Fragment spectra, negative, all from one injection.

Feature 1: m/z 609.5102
++++ > 50 %: m/z 279.233 [C18H31O2-]
+++ 15–50 %: m/z 61.989; 271.026
++ 4–15 %: m/z 66.021; 78.959
Result: The ion is C37H69O6-. Class: Glycerolipids. Energy setting: 27.5.

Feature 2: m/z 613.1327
++++ > 50 %: m/z 283.025; 285.041 [C15H9O6-]; 577.156 [C27H29O14- loss of HCl]
+++ 15–50 %: m/z 255.030; 431.098 [C15H24ClO12-]
++ 4–15 %: m/z 284.032; 286.043; 430.092 [C21H18O10-•]; 578.158
+ ≤ 4 %: m/z 227.035 [C13H7O4-]
Result: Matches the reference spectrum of Kaempferitrin. Formula C27H30O14, ion [M+Cl]-, structure CC1OC(Oc2cc(O)c3c(=O)c(OC4OC(C)C(O)C(O)C4O)c(-c4ccc(O)cc4)oc3c2)C(O)C(O)C1O. A positional isomer or stereoisomer could give the same spectrum. (Phenylpropanoids and polyketides / Flavonoids). Energy setting: 27.5.

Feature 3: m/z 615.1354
++++ > 50 %: m/z 163.040 [C9H7O3-]
+++ 15–50 %: m/z 119.050 [C8H7O-]; 133.014 [C4H5O5-]
++ 4–15 %: m/z 69.917; 71.014 [C3H3O2-]; 96.960; 115.004 [C4H3O4-]; 279.051 [C13H11O7-]
+ ≤ 4 %: m/z 135.045; 164.044
Result: The ion is C29H27O15-. Energy setting: 27.5.

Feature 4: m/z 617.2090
++++ > 50 %: m/z 501.198 [C23H33O12-]
+++ 15–50 %: m/z 71.014 [C3H3O2-]; 115.004 [C4H3O4-]; 133.014 [C4H5O5-]; 267.072 [C9H15O9-]
++ 4–15 %: m/z 59.014 [C2H3O2-]; 75.009 [C2H3O3-]; 85.030 [C4H5O2-]; 113.025 [C5H5O3-]; 502.203
Result: The ion is C27H37O16-. Energy setting: 27.5.

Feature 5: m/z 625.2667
++++ > 50 %: m/z 625.267 [C35H37N4O7- precursor]
+++ 15–50 %: m/z 463.179; 491.172 [C26H25N3O7-•]; 538.222 [C31H30N4O5-•]
++ 4–15 %: m/z 213.104 [C13H13N2O-]; 448.154; 449.162; 479.209 [C28H31O7-]; 539.229; 593.241 [C34H33N4O6- loss of CH4O]
Result: The ion is C35H37N4O7-. Energy setting: 27.5.

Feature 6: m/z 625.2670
++++ > 50 %: m/z 625.267 [C35H37N4O7- precursor]
+++ 15–50 %: m/z 463.178; 479.209; 491.172 [C29H23N4O4-]; 538.222 [C31H30N4O5-•]
++ 4–15 %: m/z 213.103 [C13H13N2O-]; 448.154; 506.194 [C27H28N3O7-]; 539.229; 593.240
Result: C35H37N4O7-; most likely C35H38N4O7 as [M-H]-. No structure assigned. Energy setting: 27.5.

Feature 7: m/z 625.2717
++++ > 50 %: m/z 209.118 [C12H17O3-]
+++ 15–50 %: m/z 59.014 [C2H3O2-]; 89.025 [C3H5O3-]; 227.129 [C12H19O4-]; 397.135 [C15H25O12-]; 415.146 [C15H27O13-]
++ 4–15 %: m/z 71.014 [C3H3O2-]; 101.025 [C4H5O3-]; 113.025 [C5H5O3-]; 304.061
Result: The ion is C27H45O16-. Energy setting: 27.5.

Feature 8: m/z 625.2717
++++ > 50 %: m/z 183.139 [C11H19O2-]; 625.271 [C27H45O16- precursor]
+++ 15–50 %: m/z 59.014 [C2H3O2-]; 71.014 [C3H3O2-]
++ 4–15 %: m/z 89.024 [C3H5O3-]; 101.025 [C4H5O3-]; 113.025 [C5H5O3-]; 165.129 [C11H17O-]; 227.129 [C12H19O4-]; 397.135 [C15H25O12-]
Result: The ion is C27H45O16-. Energy setting: 27.5.

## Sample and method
Study organism: Raphanus sativus
Acquired on: Q Exactive
Dataset: Reference metabolome of Raphanus sativus, several tissues, redundant spectra removed
